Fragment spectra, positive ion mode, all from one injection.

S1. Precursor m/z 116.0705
Large: 70.0654 [C4H8N+],116.0705 [C5H10NO2+ precursor]. Small: 74.0966.
Call: Ion C5H10NO2+, likely [M+H]+ of C5H9NO2; structure open. (p = 0.93). RT 9.6 min.
Candidates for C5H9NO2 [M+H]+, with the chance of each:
- Proline, O=C(O)C1CCCN1, p=0.41
- 2-amino-3-methylbut-3-enoic acid, C=C(C)C(N)C(=O)O, p=0.05
- Allylglycine, C=CCC(N)C(=O)O, p=0.03
- something else, p=0.51

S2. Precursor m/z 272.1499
Large: 148.0870 [C8H10N3+],230.1405 [C12H16N5+],231.1238 [C12H15N4O+],272.1491 [C14H18N5O+ precursor]. Small: 50.9091,53.9992,90.9765,124.0866 [C6H10N3+],136.0879,149.0702 [C8H9N2O+],155.9803,164.9116,213.1147,219.8145.
Call: Composition C14H18N5O+; not identified further. This ion alone may not settle the call. (p = 0.94). RT 11.8 min.

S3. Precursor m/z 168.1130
Large: 59.0608 [C2H7N2+],86.0601 [C4H8NO+],109.0760 [C6H9N2+],110.0600 [C6H8NO+],125.0815,125.1073 [C7H13N2+],126.0656 [C5H8N3O+],126.0768,126.0852,126.1023 [C6H12N3+],127.0867 [C6H11N2O+],150.0660,150.1023 [C8H12N3+],168.1123 [C8H14N3O+ precursor].
Call: Composition C8H14N3O+; not identified further. (p = 0.99). RT 11.8 min.

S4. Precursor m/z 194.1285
Large: 111.0916 [C6H11N2+],135.0436,135.0915 [C8H11N2+],135.1166,136.0864 [C7H10N3+],152.0810 [C7H10N3O+],152.1179 [C8H14N3+],194.1283 [C10H16N3O+ precursor]. Small: 109.0761 [C6H9N2+],124.0868 [C6H10N3+],152.1434,153.0768,176.0816,176.1183 [C10H14N3+].
Call: Ion formula probably C10H16N3O+. (p = 0.52). RT 11.8 min.

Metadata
Source given for the study: C57BL/6N
MS platform: Q Exactive
Preparation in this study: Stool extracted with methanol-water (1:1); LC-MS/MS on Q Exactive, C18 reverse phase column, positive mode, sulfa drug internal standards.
Sample metadata: extract: methanol-water (1:1); method: C18 reverse phase, positive mode, Q Exactive; latitude and longitude as deposited: 42.06 N, 87.67 W; material: control food; time: necropsy
Title: ONR Primary - Stool
Keywords: sleep, GNPS, ONR, Stool, Metabolomics
